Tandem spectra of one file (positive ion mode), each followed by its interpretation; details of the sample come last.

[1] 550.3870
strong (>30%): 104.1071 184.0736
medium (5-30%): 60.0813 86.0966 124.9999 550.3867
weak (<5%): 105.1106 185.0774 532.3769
LPC 20:1, C28H56NO7P, [M+H]+; lysophosphatidylcholine by its class-specific fragments. tR 7.0 min.
Peak assignments: 60.0813: C3H10N+ | 86.0966: C5H12N+ | 104.1071: C5H14NO+ | 124.9999: C2H6O4P+ | 184.0736: C5H15NO4P+ | 532.3769: C28H55NO6P+ (loss of H2O) | 550.3867: precursor

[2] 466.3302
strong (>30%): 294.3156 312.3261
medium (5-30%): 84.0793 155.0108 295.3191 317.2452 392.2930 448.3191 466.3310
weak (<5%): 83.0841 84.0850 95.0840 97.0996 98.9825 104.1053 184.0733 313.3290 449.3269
C23H49NO6P+; most likely C23H48NO6P as [M+H]+. No structure assigned. Class: Glycerophospholipids. tR 7.0 min.
Peak assignments: 155.0108: C3H8O5P+ | 294.3156: C20H40N+ (loss of C3H9O6P) | 312.3261: C20H42NO+ (loss of C3H7O5P) | 392.2930: C20H43NO4P+ (loss of C3H6O2) | 448.3191: C23H47NO5P+ (loss of H2O) | 466.3310: precursor

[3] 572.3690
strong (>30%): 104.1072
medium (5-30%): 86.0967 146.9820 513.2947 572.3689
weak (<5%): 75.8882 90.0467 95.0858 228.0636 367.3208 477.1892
C28H56NNaO7P+; most likely C28H56NO7P as [M+Na]+. No structure assigned. Class: Glycerophospholipids. tR 7.0 min.
Peak assignments: 86.0967: C5H12N+ | 104.1072: C5H14NO+ | 146.9820: C2H5NaO4P+ | 513.2947: C25H47NaO7P+ (loss of C3H9N) | 572.3689: precursor

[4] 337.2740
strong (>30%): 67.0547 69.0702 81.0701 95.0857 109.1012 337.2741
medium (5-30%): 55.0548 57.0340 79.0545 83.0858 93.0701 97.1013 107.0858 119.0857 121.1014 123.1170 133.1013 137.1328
Ion formula C21H37O3+; adduct and structure open. tR 7.0 min.
Peak assignments: 55.0548: C4H7+ | 57.0340: C3H5O+ | 67.0547: C5H7+ | 69.0702: C5H9+ | 79.0545: C6H7+ | 81.0701: C6H9+ | 83.0858: C6H11+ | 93.0701: C7H9+ | 95.0857: C7H11+ | 97.1013: C7H13+ | 107.0858: C8H11+ | 109.1012: C8H13+ | 119.0857: C9H11+ | 121.1014: C9H13+ | 123.1170: C9H15+ | 133.1013: C10H13+ | 137.1328: C10H17+ | 337.2741: precursor

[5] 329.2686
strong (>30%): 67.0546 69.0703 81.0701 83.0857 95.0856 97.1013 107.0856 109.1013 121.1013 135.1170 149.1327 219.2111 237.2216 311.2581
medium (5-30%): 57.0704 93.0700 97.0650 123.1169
C19H37O4+; most likely C19H36O4 as [M+H]+. No structure assigned. Class: Glycerolipids. tR 7.1 min.
Peak assignments: 57.0704: C4H9+ | 67.0546: C5H7+ | 69.0703: C5H9+ | 81.0701: C6H9+ | 83.0857: C6H11+ | 93.0700: C7H9+ | 95.0856: C7H11+ | 97.0650: C6H9O+ | 97.1013: C7H13+ | 107.0856: C8H11+ | 109.1013: C8H13+ | 121.1013: C9H13+ | 123.1169: C9H15+ | 135.1170: C10H15+ (loss of C9H22O4) | 149.1327: C11H17+ (loss of C8H20O4) | 219.2111: C16H27+ (loss of C3H10O4) | 237.2216: C16H29O+ (loss of C3H8O3) | 311.2581: C19H35O3+ (loss of H2O)

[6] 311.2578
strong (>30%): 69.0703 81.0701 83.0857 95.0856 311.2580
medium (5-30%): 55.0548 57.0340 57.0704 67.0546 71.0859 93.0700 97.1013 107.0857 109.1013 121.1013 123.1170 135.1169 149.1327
Ion formula C19H35O3+; adduct and structure open. Class: Glycerolipids. tR 7.1 min.
Peak assignments: 55.0548: C4H7+ | 57.0340: C3H5O+ | 57.0704: C4H9+ | 67.0546: C5H7+ | 69.0703: C5H9+ | 71.0859: C5H11+ | 81.0701: C6H9+ | 83.0857: C6H11+ | 93.0700: C7H9+ | 95.0856: C7H11+ | 97.1013: C7H13+ | 107.0857: C8H11+ | 109.1013: C8H13+ | 121.1013: C9H13+ (loss of C10H22O3) | 123.1170: C9H15+ (loss of C10H20O3) | 135.1169: C10H15+ (loss of C9H20O3) | 149.1327: C11H17+ (loss of C8H18O3) | 311.2580: precursor

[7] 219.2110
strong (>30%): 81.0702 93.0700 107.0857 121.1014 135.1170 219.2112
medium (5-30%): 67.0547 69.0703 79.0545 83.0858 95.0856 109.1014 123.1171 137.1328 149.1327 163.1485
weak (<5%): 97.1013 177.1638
Ion formula C16H27+; adduct and structure open. Possibly formed in the source. tR 7.1 min.
Peak assignments: 67.0547: C5H7+ (loss of C11H20) | 69.0703: C5H9+ (loss of C11H18) | 79.0545: C6H7+ (loss of C10H20) | 81.0702: C6H9+ (loss of C10H18) | 83.0858: C6H11+ (loss of C10H16) | 93.0700: C7H9+ (loss of C9H18) | 95.0856: C7H11+ (loss of C9H16) | 107.0857: C8H11+ (loss of C8H16) | 109.1014: C8H13+ (loss of C8H14) | 121.1014: C9H13+ (loss of C7H14) | 123.1171: C9H15+ (loss of C7H12) | 135.1170: C10H15+ (loss of C6H12) | 137.1328: C10H17+ (loss of C6H10) | 149.1327: C11H17+ (loss of C5H10) | 163.1485: C12H19+ (loss of C4H8) | 177.1638: C13H21+ (loss of C3H6) | 219.2112: precursor

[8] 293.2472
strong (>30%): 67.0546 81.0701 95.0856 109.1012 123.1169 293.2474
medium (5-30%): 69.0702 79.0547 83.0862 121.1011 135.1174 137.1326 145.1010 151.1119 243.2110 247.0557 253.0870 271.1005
Ion formula C19H33O2+; adduct and structure open. Class: Fatty Acyls. tR 7.2 min.
Peak assignments: 67.0546: C5H7+ | 69.0702: C5H9+ | 79.0547: C6H7+ | 81.0701: C6H9+ | 83.0862: C6H11+ | 95.0856: C7H11+ (loss of C12H22O2) | 109.1012: C8H13+ (loss of C11H20O2) | 121.1011: C9H13+ (loss of C10H20O2) | 123.1169: C9H15+ (loss of C10H18O2) | 135.1174: C10H15+ (loss of C9H18O2) | 137.1326: C10H17+ (loss of C9H16O2) | 145.1010: C11H13+ (loss of C8H20O2) | 151.1119: C10H15O+ (loss of C9H18O) | 243.2110: C18H27+ (loss of CH6O2) | 293.2474: precursor

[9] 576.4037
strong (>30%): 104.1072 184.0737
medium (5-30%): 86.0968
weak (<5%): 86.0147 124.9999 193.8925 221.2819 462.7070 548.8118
Level 3: LPC 22:2 | C30H58NO7P | [M+H]+. tR 7.2 min.
Peak assignments: 86.0968: C5H12N+ | 104.1072: C5H14NO+ | 184.0737: C5H15NO4P+

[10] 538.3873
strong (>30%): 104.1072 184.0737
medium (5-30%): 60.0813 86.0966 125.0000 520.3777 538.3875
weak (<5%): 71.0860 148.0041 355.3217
lysophosphatidylcholine; LPC 19:0; C27H56NO7P; [M+H]+. tR 7.2 min.
Peak assignments: 60.0813: C3H10N+ | 86.0966: C5H12N+ | 104.1072: C5H14NO+ | 125.0000: C2H6O4P+ | 184.0737: C5H15NO4P+ | 520.3777: C27H55NO6P+ (loss of H2O) | 538.3875: precursor

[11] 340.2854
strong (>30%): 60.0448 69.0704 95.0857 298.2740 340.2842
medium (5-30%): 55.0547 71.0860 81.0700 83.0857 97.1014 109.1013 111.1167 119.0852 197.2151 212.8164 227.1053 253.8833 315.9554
Ion formula C20H38NO3+; adduct and structure open. tR 7.3 min.
Peak assignments: 55.0547: C4H7+ | 60.0448: C2H6NO+ | 69.0704: C5H9+ | 71.0860: C5H11+ | 81.0700: C6H9+ | 83.0857: C6H11+ | 95.0857: C7H11+ | 97.1014: C7H13+ | 109.1013: C8H13+ | 111.1167: C8H15+ | 119.0852: C9H11+ | 298.2740: C18H36NO2+ (loss of C2H2O) | 340.2842: precursor

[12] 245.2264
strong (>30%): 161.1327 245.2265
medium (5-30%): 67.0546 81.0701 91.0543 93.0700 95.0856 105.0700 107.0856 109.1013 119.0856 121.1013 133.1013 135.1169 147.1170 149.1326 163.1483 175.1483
Ion formula C18H29+; adduct and structure open. tR 7.3 min.
Peak assignments: 67.0546: C5H7+ (loss of C13H22) | 81.0701: C6H9+ (loss of C12H20) | 91.0543: C7H7+ (loss of C11H22) | 93.0700: C7H9+ (loss of C11H20) | 95.0856: C7H11+ (loss of C11H18) | 105.0700: C8H9+ (loss of C10H20) | 107.0856: C8H11+ (loss of C10H18) | 109.1013: C8H13+ (loss of C10H16) | 119.0856: C9H11+ (loss of C9H18) | 121.1013: C9H13+ (loss of C9H16) | 133.1013: C10H13+ (loss of C8H16) | 135.1169: C10H15+ (loss of C8H14) | 147.1170: C11H15+ (loss of C7H14) | 149.1326: C11H17+ (loss of C7H12) | 161.1327: C12H17+ (loss of C6H12) | 163.1483: C12H19+ (loss of C6H10) | 175.1483: C13H19+ (loss of C5H10) | 245.2265: precursor

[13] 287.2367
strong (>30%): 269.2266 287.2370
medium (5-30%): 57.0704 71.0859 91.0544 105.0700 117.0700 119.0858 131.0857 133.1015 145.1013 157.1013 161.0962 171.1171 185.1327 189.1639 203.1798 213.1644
Ion formula C20H31O+; adduct and structure open. tR 7.3 min.
Peak assignments: 57.0704: C4H9+ | 71.0859: C5H11+ | 91.0544: C7H7+ (loss of C13H24O) | 105.0700: C8H9+ (loss of C12H22O) | 117.0700: C9H9+ (loss of C11H22O) | 119.0858: C9H11+ (loss of C11H20O) | 131.0857: C10H11+ (loss of C10H20O) | 133.1015: C10H13+ (loss of C10H18O) | 145.1013: C11H13+ (loss of C9H18O) | 157.1013: C12H13+ (loss of C8H18O) | 161.0962: C11H13O+ (loss of C9H18) | 171.1171: C13H15+ (loss of C7H16O) | 185.1327: C14H17+ (loss of C6H14O) | 189.1639: C14H21+ (loss of C6H10O) | 203.1798: C15H23+ (loss of C5H8O) | 213.1644: C16H21+ (loss of C4H10O) | 269.2266: C20H29+ (loss of H2O) | 287.2370: precursor

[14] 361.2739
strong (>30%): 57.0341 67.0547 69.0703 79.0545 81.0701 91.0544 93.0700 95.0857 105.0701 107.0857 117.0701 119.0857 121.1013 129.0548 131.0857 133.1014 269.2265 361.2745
Ion formula C23H37O3+; adduct and structure open. tR 7.3 min.
Peak assignments: 57.0341: C3H5O+ | 67.0547: C5H7+ | 69.0703: C5H9+ | 79.0545: C6H7+ | 81.0701: C6H9+ | 91.0544: C7H7+ | 93.0700: C7H9+ | 95.0857: C7H11+ | 105.0701: C8H9+ | 107.0857: C8H11+ | 117.0701: C9H9+ | 119.0857: C9H11+ | 121.1013: C9H13+ | 129.0548: C6H9O3+ | 131.0857: C10H11+ | 133.1014: C10H13+ | 269.2265: C20H29+ (loss of C3H8O3) | 361.2745: precursor

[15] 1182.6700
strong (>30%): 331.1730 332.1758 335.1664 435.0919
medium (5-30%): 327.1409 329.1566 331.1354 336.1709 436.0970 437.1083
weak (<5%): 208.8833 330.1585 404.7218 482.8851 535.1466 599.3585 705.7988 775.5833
Unknown. tR 7.3 min.

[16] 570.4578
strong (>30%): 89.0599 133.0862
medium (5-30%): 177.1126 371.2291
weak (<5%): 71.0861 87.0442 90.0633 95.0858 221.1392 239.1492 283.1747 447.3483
C29H64NO9+; most likely C29H60O9 as [M+NH4]+. No structure assigned. Class: Organooxygen compounds. tR 7.4 min.
Candidates for C29H60O9 [M+NH4]+, with the chance of each: 0.26 CCCCCCCCCCCC(C)OCCOCCOCCOCCOCCOCCOCCOCCO | 0.14 CCCCCCCCCCCCCOCCOCCOCCOCCOCCOCCOCCOCCO | 0.04 CCCCCCCCCCC(CC)OCCOCCOCCOCCOCCOCCOCCOCCO (in silico) | 0.03 CCCCCCC(CCCCCC)OCCOCCOCCOCCOCCOCCOCCOCCO (in silico) | 0.53 none of these
Peak assignments: 89.0599: C4H9O2+ | 133.0862: C6H13O3+ | 177.1126: C8H17O4+ | 371.2291: C16H35O9+ (loss of C13H29N)

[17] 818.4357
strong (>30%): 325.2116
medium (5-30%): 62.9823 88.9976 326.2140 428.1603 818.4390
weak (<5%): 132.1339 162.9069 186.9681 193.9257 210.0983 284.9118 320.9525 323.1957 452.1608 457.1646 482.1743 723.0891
No confident match or formula. tR 7.4 min.

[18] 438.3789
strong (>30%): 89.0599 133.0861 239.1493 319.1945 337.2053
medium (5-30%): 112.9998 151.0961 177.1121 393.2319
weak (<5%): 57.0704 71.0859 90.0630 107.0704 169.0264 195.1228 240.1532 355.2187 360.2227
C23H52NO6+; most likely C23H48O6 as [M+NH4]+. No structure assigned. Class: Organooxygen compounds. tR 7.4 min.
Candidates for C23H48O6 [M+NH4]+, with the chance of each: 0.14 2-[2-[2-[2-(2-tridecoxyethoxy)ethoxy]ethoxy]ethoxy]ethanol, CCCCCCCCCCCCCOCCOCCOCCOCCOCCO | 0.09 CCCCCCCCCCCC(C)OCCOCCOCCOCCOCCO (in silico) | 0.03 CCCCCCCC(CCCCC)OCCOCCOCCOCCOCCO | 0.74 none of these
Peak assignments: 151.0961: C6H15O4+ | 195.1228: C8H19O5+ | 239.1493: C10H23O6+ (loss of C13H29N)

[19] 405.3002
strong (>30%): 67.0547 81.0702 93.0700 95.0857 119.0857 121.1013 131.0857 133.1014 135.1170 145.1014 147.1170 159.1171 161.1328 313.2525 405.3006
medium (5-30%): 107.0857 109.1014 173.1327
Ion formula C25H41O4+; adduct and structure open. Class: Glycerolipids. tR 7.4 min.
Peak assignments: 67.0547: C5H7+ | 81.0702: C6H9+ | 93.0700: C7H9+ | 95.0857: C7H11+ | 107.0857: C8H11+ | 109.1014: C8H13+ | 119.0857: C9H11+ | 121.1013: C9H13+ | 131.0857: C10H11+ | 133.1014: C10H13+ | 135.1170: C10H15+ | 145.1014: C11H13+ | 147.1170: C11H15+ | 159.1171: C12H15+ | 161.1328: C12H17+ | 173.1327: C13H17+ | 313.2525: C22H33O+ (loss of C3H8O3) | 405.3006: precursor

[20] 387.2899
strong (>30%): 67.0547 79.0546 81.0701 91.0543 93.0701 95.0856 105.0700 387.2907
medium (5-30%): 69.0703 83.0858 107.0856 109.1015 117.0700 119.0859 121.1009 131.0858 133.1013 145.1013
Ion formula C25H39O3+; adduct and structure open. tR 7.5 min.
Peak assignments: 67.0547: C5H7+ | 69.0703: C5H9+ | 79.0546: C6H7+ | 81.0701: C6H9+ | 83.0858: C6H11+ | 91.0543: C7H7+ | 93.0701: C7H9+ | 95.0856: C7H11+ | 105.0700: C8H9+ | 107.0856: C8H11+ | 109.1015: C8H13+ | 117.0700: C9H9+ | 119.0859: C9H11+ | 121.1009: C9H13+ | 131.0858: C10H11+ | 133.1013: C10H13+ | 145.1013: C11H13+ | 387.2907: precursor

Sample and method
Organism or sample type: Mus musculus
Acquired on: Q Exactive
Extract: methanol-water (1:1)
Method: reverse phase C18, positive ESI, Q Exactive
Material: jejunum
Study: ABX 3D Mouse Plates 1-16
